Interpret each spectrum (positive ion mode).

Spectrum(title="S1", selected_ion_mz=317.1132, z="1+", peak_list=[(182.0838, 15), (225.1030, 20, "C14H13N2O+ (C2H4O4 lost)"), (253.0972, 44, "C15H13N2O2+ (CH2O2 + H2O lost)"), (257.1286, 13), (271.1421, 14), (281.0927, 41, "C16H13N2O3+ (2 H2O lost)"), (285.1229, 14), (287.1025, 17, "C15H15N2O4+ (CH2O lost)"), (299.1030, 366, "C16H15N2O4+ (H2O lost)"), (299.1374, 25), (299.1715, 33), (317.1131, 999, "precursor")])
Call: C16H17N2O5+; most likely C16H16N2O5 as [M+H]+. No structure assigned. Confidence 0.72. It comes off at 4.0 min.

Spectrum(title="S2", selected_ion_mz=305.1494, z="1+", peak_list=[(140.0704, 70, "C7H10NO2+ (C9H11NO2 lost)"), (161.1074, 50, "C10H13N2+ (C6H8O4 lost)"), (213.1035, 24), (226.1234, 114, "C15H16NO+ (CH5NO3 lost)"), (228.1254, 69, "C14H16N2O+•"), (229.1335, 196, "C14H17N2O+ (C2H4O3 lost)"), (241.1358, 28), (243.1494, 140, "C15H19N2O+ (CH2O3 lost)"), (245.1301, 121), (259.1432, 54, "C15H19N2O2+ (CH2O2 lost)"), (261.1602, 78, "C15H21N2O2+ (CO2 lost)"), (269.1290, 57, "C16H17N2O2+ (2 H2O lost)"), (270.1129, 26, "C16H16NO3+ (H2O + NH3 lost)"), (273.1238, 132, "C15H17N2O3+ (CH4O lost)"), (287.1028, 46), (287.1391, 344, "C16H19N2O3+ (H2O lost)"), (287.1769, 88), (305.1501, 999, "precursor")])
Call: C16H21N2O4+; most likely C16H20N2O4 as [M+H]+. No structure assigned. Confidence 0.71. It comes off at 3.9 min.

Spectrum(title="S3", selected_ion_mz=237.1234, z="1+", peak_list=[(96.0442, 49, "C5H6NO+ (C7H11NO2 lost)"), (98.0601, 134, "C5H8NO+ (C7H9NO2 lost)"), (110.0360, 16), (114.0912, 21, "C6H12NO+ (C6H5NO2 lost)"), (121.1011, 24, "C9H13+ (C3H4N2O3 lost)"), (136.1120, 23, "C9H14N+ (C3H3NO3 lost)"), (140.0706, 119, "C7H10NO2+ (C5H7NO lost)"), (149.0963, 16), (164.1070, 485, "C10H14NO+ (C2H3NO2 lost)"), (166.1226, 72, "C10H16NO+ (C2HNO2 lost)"), (191.1210, 17), (192.1019, 379, "C11H14NO2+ (CH3NO lost)"), (205.1056, 60), (209.1286, 39, "C11H17N2O2+ (CO lost)"), (219.1160, 34), (219.1491, 25), (220.0969, 39, "C12H14NO3+ (NH3 lost)"), (237.1237, 999, "precursor")])
Call: The ion is C12H17N2O3+. Confidence 1.00. It comes off at 4.0 min.

Spectrum(title="S4", selected_ion_mz=290.1749, z="1+", peak_list=[(112.0759, 7, "C6H10NO+ (C11H14O2 lost)"), (134.0729, 7), (153.0912, 11, "C9H13O2+ (C8H11NO lost)"), (163.0988, 19, "C10H13NO+•"), (179.0818, 15), (186.1276, 8, "C13H16N+ (C4H8O3 lost)"), (202.1218, 7, "C13H16NO+ (C4H8O2 lost)"), (230.1175, 7, "C14H16NO2+ (C3H8O lost)"), (230.1542, 11, "C15H20NO+ (C2H4O2 lost)"), (244.1700, 25, "C16H22NO+ (CH2O2 lost)"), (245.1291, 10), (246.1853, 89, "C16H24NO+ (CO2 lost)"), (258.1319, 59), (260.9773, 18), (272.1329, 9), (272.1653, 38, "C17H22NO2+ (H2O lost)"), (273.1248, 13), (290.1759, 999, "precursor")])
Call: The ion is C17H24NO3+. Confidence 0.98. It comes off at 3.7 min.

Spectrum(title="S5", selected_ion_mz=288.1958, z="1+", peak_list=[(150.1278, 340, "C10H16N+ (C8H10O2 lost)"), (235.0969, 11), (242.1542, 19, "C16H20NO+ (C2H6O lost)"), (253.1062, 15), (270.1491, 12), (271.1181, 10), (288.1957, 999, "precursor")])
Call: The ion is C18H26NO2+. Confidence 0.98. It comes off at 4.0 min.

Spectrum(title="S6", selected_ion_mz=307.1652, z="1+", peak_list=[(140.0707, 28), (201.0912, 27), (229.1341, 102, "C14H17N2O+ (C2H6O3 lost)"), (257.1292, 29), (261.1591, 45, "C15H21N2O2+ (CH2O2 lost)"), (275.1391, 889, "C15H19N2O3+ (CH4O lost)"), (289.1185, 50), (289.1547, 654, "C16H21N2O3+ (H2O lost)"), (289.1893, 34), (307.1656, 999, "precursor")])
Call: C16H23N2O4+; most likely C16H22N2O4 as [M+H]+. No structure assigned. Confidence 0.72. It comes off at 4.2 min.

Spectrum(title="S7", selected_ion_mz=267.1703, z="1+", peak_list=[(124.0759, 16, "C7H10NO+ (C7H13NO2 lost)"), (138.0912, 12), (152.1071, 38, "C9H14NO+ (C5H9NO2 lost)"), (161.0958, 11), (161.1078, 10), (180.1019, 19, "C10H14NO2+ (C4H9NO lost)"), (203.1545, 81, "C13H19N2+ (CH2O2 + H2O lost)"), (204.1012, 11), (222.1124, 35, "C12H16NO3+ (C2H7N lost)"), (231.1493, 330, "C14H19N2O+ (2 H2O lost)"), (249.1225, 21), (249.1598, 225, "C14H21N2O2+ (H2O lost)"), (250.1071, 19), (267.1704, 999, "precursor")])
Call: The ion is C14H23N2O3+. Confidence 1.00. It comes off at 3.6 min.

Spectrum(title="S8", selected_ion_mz=212.1645, z="1+", peak_list=[(88.9526, 32), (151.1355, 72), (152.1434, 31), (166.1590, 64, "C11H20N+ (CH2O2 lost)"), (178.1591, 52), (180.1382, 524, "C11H18NO+ (CH4O lost)"), (194.1539, 101, "C12H20NO+ (H2O lost)"), (195.1617, 999), (212.1644, 840, "precursor")])
Call: The ion is C12H22NO2+. Confidence 1.00. It comes off at 3.9 min.

Spectrum(title="S9", selected_ion_mz=291.1337, z="1+", peak_list=[(124.0756, 34, "C7H10NO+ (C8H9NO3 lost)"), (133.1011, 73, "C10H13+ (C5H6N2O4 lost)"), (135.1165, 79, "C10H15+ (C5H4N2O4 lost)"), (157.1012, 32, "C12H13+ (C3H6N2O4 lost)"), (175.1113, 58, "C12H15O+ (C3H4N2O3 lost)"), (176.1073, 43, "C11H14NO+ (C4H5NO3 lost)"), (202.1230, 36, "C13H16NO+ (C2H3NO3 lost)"), (206.1180, 65, "C12H16NO2+ (C3H3NO2 lost)"), (231.1120, 36, "C13H15N2O2+ (C2H4O2 lost)"), (245.1313, 58), (245.1651, 33), (246.1125, 79, "C14H16NO3+ (CH3NO lost)"), (248.1282, 575, "C14H18NO3+ (HNCO lost)"), (259.1080, 91, "C14H15N2O3+ (CH4O lost)"), (273.1229, 104, "C15H17N2O3+ (H2O lost)"), (273.1594, 98), (274.1073, 275, "C15H16NO4+ (NH3 lost)"), (291.1339, 999, "precursor")])
Call: C15H19N2O4+; most likely C15H18N2O4 as [M+H]+. No structure assigned. Confidence 0.72. It comes off at 4.1 min.

Spectrum(title="S10", selected_ion_mz=214.1549, z="1+", peak_list=[(86.0601, 82, "C4H8NO+ (C6H12N2O lost)"), (87.0441, 163, "C4H7O2+ (C6H13N3 lost)"), (104.0705, 61, "C4H10NO2+ (C6H10N2 lost)"), (128.0817, 58, "C5H10N3O+ (C5H10O lost)"), (146.0924, 999, "C5H12N3O2+ (C5H8 lost)"), (214.1551, 996, "precursor")])
Call: C10H20N3O2+; most likely C10H19N3O2 as [M+H]+. No structure assigned. Confidence 0.98. It comes off at 3.7 min.
Ranked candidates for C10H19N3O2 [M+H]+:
CC(C)=CCNC(N)=NCCCC(=O)O 0.21
N-(3-carboxypropyl)-N-(3-methyl-2-butenyl) guanidine, CC(C)=CCN(CCCC(=O)O)C(=N)N 0.10
CC(C)=CCOC(=O)CCCN=C(N)N (in silico) 0.06
other 0.63

Spectrum(title="S11", selected_ion_mz=275.1389, z="1+", peak_list=[(138.0552, 33), (175.0867, 256, "C10H11N2O+ (C5H8O2 lost)"), (202.1224, 32), (210.9503, 38), (215.1185, 105, "C13H15N2O+ (C2H4O2 lost)"), (229.1347, 99), (230.1181, 42, "C14H16NO2+ (CH3NO lost)"), (243.1129, 999, "C14H15N2O2+ (CH4O lost)"), (257.0922, 64), (257.1283, 241, "C15H17N2O2+ (H2O lost)"), (258.1125, 818, "C15H16NO3+ (NH3 lost)"), (275.1390, 827, "precursor")])
Call: The ion is C15H19N2O3+. Confidence 0.99. It comes off at 3.9 min.

Spectrum(title="S12", selected_ion_mz=249.1597, z="1+", peak_list=[(188.1307, 47), (203.1542, 77, "C13H19N2+ (CH2O2 lost)"), (205.1698, 32, "C13H21N2+ (CO2 lost)"), (207.1133, 17), (216.1255, 35), (221.0921, 20), (231.0776, 40), (231.1201, 80), (231.1491, 494, "C14H19N2O+ (H2O lost)"), (249.1597, 999, "precursor")])
Call: C14H21N2O2+; most likely C14H20N2O2 as [M+H]+. No structure assigned. Confidence 0.87. It comes off at 3.7 min.

Spectrum(title="S13", selected_ion_mz=335.1600, z="1+", peak_list=[(229.0974, 174, "C13H13N2O2+ (C4H10O3 lost)"), (230.1046, 72), (243.1147, 41), (271.1079, 62, "C15H15N2O3+ (C2H8O2 lost)"), (303.1339, 999, "C16H19N2O4+ (CH4O lost)"), (317.1478, 56), (335.1595, 463, "precursor")])
Call: The ion is C17H23N2O5+. Confidence 0.90. It comes off at 3.9 min.

Spectrum(title="S14", selected_ion_mz=233.1284, z="1+", peak_list=[(87.0441, 18), (147.0916, 81, "C9H11N2+ (C4H6O2 lost)"), (159.1167, 19, "C12H15+ (CH2N2O2 lost)"), (173.1076, 146, "C11H13N2+ (C2H4O2 lost)"), (187.1239, 29, "C12H15N2+ (CH2O2 lost)"), (215.1180, 453, "C13H15N2O+ (H2O lost)"), (233.1286, 999, "precursor")])
Call: The ion is C13H17N2O2+. Confidence 1.00. It comes off at 4.2 min.

Spectrum(title="S15", selected_ion_mz=306.1699, z="1+", peak_list=[(86.0601, 13, "C4H8NO+"), (96.0807, 153, "C6H10N+"), (119.0854, 19, "C9H11+ (C8H13NO4 lost)"), (143.0855, 13, "C11H11+ (C6H13NO4 lost)"), (173.0598, 22, "C11H9O2+ (C6H15NO2 lost)"), (177.0907, 17, "C11H13O2+ (C6H11NO2 lost)"), (191.0701, 19, "C11H11O3+ (C6H13NO lost)"), (200.1432, 12, "C14H18N+ (C3H6O4 lost)"), (205.0858, 41, "C12H13O3+ (C5H11NO lost)"), (214.0860, 32), (228.1384, 102, "C15H18NO+ (C2H6O3 lost)"), (256.1331, 140, "C16H18NO2+ (CH6O2 lost)"), (260.1646, 63, "C16H22NO2+ (CH2O2 lost)"), (273.1361, 12), (274.1440, 248, "C16H20NO3+ (CH4O lost)"), (288.1598, 205, "C17H22NO3+ (H2O lost)"), (288.1943, 14), (306.1703, 999, "precursor")])
Call: C17H24NO4+; most likely C17H23NO4 as [M+H]+. No structure assigned. Confidence 0.88. It comes off at 3.7 min.

Spectrum(title="S16", selected_ion_mz=235.1441, z="1+", peak_list=[(146.0839, 45), (175.1234, 52, "C11H15N2+ (C2H4O2 lost)"), (188.0944, 38), (189.1392, 47, "C12H17N2+ (CH2O2 lost)"), (203.1179, 999, "C12H15N2O+ (CH4O lost)"), (217.1337, 390, "C13H17N2O+ (H2O lost)"), (235.1441, 896, "precursor")])
Call: C13H19N2O2+; most likely C13H18N2O2 as [M+H]+. No structure assigned. Confidence 0.73. It comes off at 3.5 min.

Spectrum(title="S17", selected_ion_mz=264.1958, z="1+", peak_list=[(93.0698, 10), (98.0964, 99, "C6H12N+ (C10H14O2 lost)"), (107.0855, 72, "C8H11+ (C8H15NO2 lost)"), (121.1011, 267, "C9H13+ (C7H13NO2 lost)"), (123.1167, 43, "C9H15+ (C7H11NO2 lost)"), (124.1120, 133, "C8H14N+ (C8H12O2 lost)"), (125.0959, 8), (149.0961, 73, "C10H13O+ (C6H13NO lost)"), (165.1511, 10), (167.1066, 75, "C10H15O2+ (C6H11N lost)"), (220.2059, 36, "C15H26N+ (CO2 lost)"), (246.1856, 13, "C16H24NO+ (H2O lost)"), (264.1959, 999, "precursor")])
Call: The ion is C16H26NO2+. Confidence 1.00. It comes off at 4.1 min.

Spectrum(title="S18", selected_ion_mz=278.1750, z="1+", peak_list=[(100.0756, 53, "C5H10NO+ (C11H14O2 lost)"), (105.0699, 17, "C8H9+ (C8H15NO3 lost)"), (119.0857, 9, "C9H11+ (C7H13NO3 lost)"), (133.1013, 16, "C10H13+ (C6H11NO3 lost)"), (161.0965, 9, "C11H13O+ (C5H11NO2 lost)"), (162.0909, 14, "C10H12NO+ (C6H12O2 lost)"), (190.1228, 9, "C12H16NO+ (C4H8O2 lost)"), (214.1221, 12, "C14H16NO+ (C2H8O2 lost)"), (218.1175, 10, "C13H16NO2+ (C3H8O lost)"), (219.1620, 12, "C14H21NO+•"), (232.1333, 11, "C14H18NO2+ (C2H6O lost)"), (233.1292, 10), (234.1481, 16, "C14H20NO2+ (C2H4O lost)"), (246.1113, 18), (260.1292, 40), (260.1651, 27, "C16H22NO2+ (H2O lost)"), (261.1236, 12), (278.1759, 999, "precursor")])
Call: The ion is C16H24NO3+. Confidence 1.00. It comes off at 3.6 min.

Spectrum(title="S19", selected_ion_mz=377.1707, z="1+", peak_list=[(216.0879, 145), (243.1121, 39), (271.1075, 34), (281.0907, 31), (285.1232, 64, "C16H17N2O3+ (C3H8O3 lost)"), (313.1178, 63, "C17H17N2O4+ (C2H8O2 lost)"), (314.1255, 162, "C17H18N2O4+•"), (317.1497, 583, "C17H21N2O4+ (C2H4O2 lost)"), (345.1447, 999, "C18H21N2O5+ (CH4O lost)"), (359.1573, 54), (377.1688, 639, "precursor")])
Call: C19H25N2O6+; most likely C19H24N2O6 as [M+H]+. No structure assigned. Confidence 0.96. It comes off at 4.0 min.

Spectrum(title="S20", selected_ion_mz=292.1906, z="1+", peak_list=[(100.0758, 12, "C5H10NO+ (C12H16O2 lost)"), (105.0697, 10, "C8H9+ (C9H17NO3 lost)"), (119.0851, 9, "C9H11+ (C8H15NO3 lost)"), (174.1277, 8, "C12H16N+ (C5H10O3 lost)"), (175.1116, 8, "C12H15O+ (C5H11NO2 lost)"), (176.1071, 10, "C11H14NO+ (C6H12O2 lost)"), (176.1434, 16, "C12H18N+ (C5H8O3 lost)"), (190.1589, 10, "C13H20N+ (C4H6O3 lost)"), (192.1380, 7, "C12H18NO+ (C5H8O2 lost)"), (232.1344, 9), (246.1854, 10, "C16H24NO+ (CH2O2 lost)"), (248.1648, 13, "C15H22NO2+ (C2H4O lost)"), (260.1352, 15), (274.1101, 18), (274.1465, 32), (274.1804, 53, "C17H24NO2+ (H2O lost)"), (275.1378, 7), (292.1906, 999, "precursor")])
Call: The ion is C17H26NO3+. Confidence 0.99. It comes off at 4.0 min.
Ranked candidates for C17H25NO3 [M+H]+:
CCC1C2CCCC(=O)N3CCC(C4C(C)C(=O)OC14)C23 0.19
CC1CC(=O)C23CCCN4CCCC2(C4)C(=O)CC3C1O 0.07
CC1CC2C(O)C3OC4(C1)OC1CCN5CCCC24C13C5 0.07
CC1CC(=O)C23CCCN4CC(O)CC2(C4)C(=O)CC3C1 0.06
other 0.61

Spectrum(title="S21", selected_ion_mz=388.2541, z="1+", peak_list=[(87.0442, 37), (89.0598, 999, "C4H9O2+"), (133.0859, 641, "C6H13O3+"), (177.1122, 180, "C8H17O4+"), (371.2278, 192, "C16H35O9+ (NH3 lost)")])
Call: Best structure, with high confidence: Octaethylene glycol, OCCOCCOCCOCCOCCOCCOCCOCCO (C16H34O9, [M+NH4]+). Class: Organooxygen compounds. Confidence 0.91. It comes off at 3.5 min.
Ranked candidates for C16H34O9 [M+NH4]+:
Octaethylene glycol, OCCOCCOCCOCCOCCOCCOCCOCCO 0.91
other 0.09

Spectrum(title="S22", selected_ion_mz=249.1597, z="1+", peak_list=[(105.0702, 11, "C8H9+ (C6H12N2O2 lost)"), (110.0607, 24, "C6H8NO+ (C8H13NO lost)"), (133.1010, 13, "C10H13+ (C4H8N2O2 lost)"), (161.0959, 16, "C11H13O+ (C3H8N2O lost)"), (189.0908, 20, "C12H13O2+ (C2H8N2 lost)"), (201.1027, 12, "C12H13N2O+ (C2H8O lost)"), (202.1093, 26, "C12H14N2O+•"), (203.1201, 11), (203.1544, 21, "C13H19N2+ (CH2O2 lost)"), (204.1022, 25, "C12H14NO2+ (C2H7N lost)"), (206.0923, 13), (217.1336, 201, "C13H17N2O+ (CH4O lost)"), (219.1121, 11, "C12H15N2O2+ (C2H6 lost)"), (220.1203, 20), (221.1286, 14, "C12H17N2O2+ (C2H4 lost)"), (231.1142, 19), (231.1494, 224, "C14H19N2O+ (H2O lost)"), (249.1602, 999, "precursor")])
Call: C14H21N2O2+; most likely C14H20N2O2 as [M+H]+. No structure assigned. Confidence 0.83. It comes off at 4.2 min.

Spectrum(title="S23", selected_ion_mz=277.1546, z="1+", peak_list=[(202.1092, 31), (217.1343, 50, "C13H17N2O+ (C2H4O2 lost)"), (231.1149, 48), (245.1285, 936, "C14H17N2O2+ (CH4O lost)"), (259.1440, 194, "C15H19N2O2+ (H2O lost)"), (277.1551, 999, "precursor")])
Call: Tentative composition C15H21N2O3+. Confidence 0.74. It comes off at 3.8 min.
Ranked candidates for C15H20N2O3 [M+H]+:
COC12ONC(c3ccccc3O)C1N1CCC2CC1 0.18
other 0.82

Spectrum(title="S24", selected_ion_mz=371.2275, z="1+", peak_list=[(87.0442, 43, "C4H7O2+"), (89.0598, 999, "C4H9O2+"), (133.0859, 539, "C6H13O3+"), (177.1122, 103, "C8H17O4+ (C8H18O5 lost)")])
Call: The ion is C16H35O9+. Class: Organooxygen compounds. Confidence 0.99. Possibly an in-source product of S21. It comes off at 3.6 min.

Spectrum(title="S25", selected_ion_mz=265.1546, z="1+", peak_list=[(110.0600, 15), (138.0913, 14), (174.1149, 16), (177.1386, 28, "C11H17N2+ (C3H4O3 lost)"), (186.1151, 13), (191.1191, 19), (201.1394, 37, "C13H17N2+ (CH2O2 + H2O lost)"), (203.1544, 14), (214.1105, 25), (215.1188, 19, "C13H15N2O+ (CH6O2 lost)"), (220.0964, 17, "C12H14NO3+ (C2H7N lost)"), (221.1055, 22), (229.1337, 403, "C14H17N2O+ (2 H2O lost)"), (233.1284, 35, "C13H17N2O2+ (CH4O lost)"), (247.1444, 240, "C14H19N2O2+ (H2O lost)"), (248.0916, 14), (248.1290, 21, "C14H18NO3+ (NH3 lost)"), (265.1548, 999, "precursor")])
Call: The ion is C14H21N2O3+. Confidence 0.99. It comes off at 3.7 min.

Spectrum(title="S26", selected_ion_mz=248.1281, z="1+", peak_list=[(96.0807, 79, "C6H10N+ (C8H8O3 lost)"), (187.0992, 37), (202.1225, 172, "C13H16NO+ (CH2O2 lost)"), (202.1577, 38), (230.1175, 999, "C14H16NO2+ (H2O lost)"), (230.1550, 42), (248.1279, 690, "precursor")])
Call: C14H18NO3+; most likely C14H17NO3 as [M+H]+. No structure assigned. Confidence 0.85. It comes off at 3.7 min.

Spectrum(title="S27", selected_ion_mz=302.1752, z="1+", peak_list=[(81.0702, 9, "C6H9+"), (86.0964, 25, "C5H12N+"), (119.0850, 6, "C9H11+ (C9H13NO3 lost)"), (148.1117, 10, "C10H14N+ (C8H10O3 lost)"), (176.1068, 121, "C11H14NO+ (C7H10O2 lost)"), (182.0962, 7, "C13H12N+ (C5H12O3 lost)"), (202.1237, 6), (228.1210, 6), (238.1065, 8), (256.1709, 10), (266.0997, 8), (267.1220, 11), (274.1240, 39), (284.1065, 10), (284.1362, 16), (284.1622, 20), (285.1312, 6), (302.1763, 999, "precursor")])
Call: The ion is C18H24NO3+. Confidence 0.95. It comes off at 4.0 min.

Spectrum(title="S28", selected_ion_mz=319.1651, z="1+", peak_list=[(227.1185, 84, "C14H15N2O+ (C3H8O3 lost)"), (255.1133, 115, "C15H15N2O2+ (C2H8O2 lost)"), (256.1203, 168, "C15H16N2O2+•"), (259.1442, 599, "C15H19N2O2+ (C2H4O2 lost)"), (287.1389, 999, "C16H19N2O3+ (CH4O lost)"), (301.1202, 34), (301.1535, 36), (319.1655, 818, "precursor")])
Call: C17H23N2O4+; most likely C17H22N2O4 as [M+H]+. No structure assigned. Confidence 0.76. It comes off at 3.9 min.

Spectrum(title="S29", selected_ion_mz=254.1750, z="1+", peak_list=[(81.0700, 10, "C6H9+ (C8H15NO3 lost)"), (95.0855, 10, "C7H11+ (C7H13NO3 lost)"), (96.0808, 19, "C6H10N+ (C8H14O3 lost)"), (105.0697, 15, "C8H9+ (C6H15NO3 lost)"), (114.0914, 38, "C6H12NO+ (C8H12O2 lost)"), (140.1071, 12, "C8H14NO+ (C6H10O2 lost)"), (150.0915, 13, "C9H12NO+ (C5H12O2 lost)"), (152.1069, 21, "C9H14NO+ (C5H10O2 lost)"), (190.1226, 12, "C12H16NO+ (C2H8O2 lost)"), (194.1168, 12, "C11H16NO2+ (C3H8O lost)"), (194.1536, 15, "C12H20NO+ (C2H4O2 lost)"), (208.1700, 16, "C13H22NO+ (CH2O2 lost)"), (209.1292, 10), (212.1278, 12, "C11H18NO3+ (C3H6 lost)"), (218.1540, 164, "C14H20NO+ (2 H2O lost)"), (236.1274, 20), (236.1648, 153, "C14H22NO2+ (H2O lost)"), (254.1752, 999, "precursor")])
Call: C14H24NO3+; most likely C14H23NO3 as [M+H]+. No structure assigned. Confidence 0.84. It comes off at 3.6 min.

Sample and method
Source given for the study: environmental samples
Mass spectrometer: Q Exactive
Study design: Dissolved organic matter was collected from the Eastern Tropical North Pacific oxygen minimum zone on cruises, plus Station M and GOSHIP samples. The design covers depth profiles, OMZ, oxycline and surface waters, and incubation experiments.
Sample metadata: method: C18 reverse phase, Q Exactive, positive ESI; extract: solid phase extraction (PPL), methanol; material: dissolved organic matter from seawater (PPL extract); setting: oxycline
Project: Lab ETNP 2017 and 2018
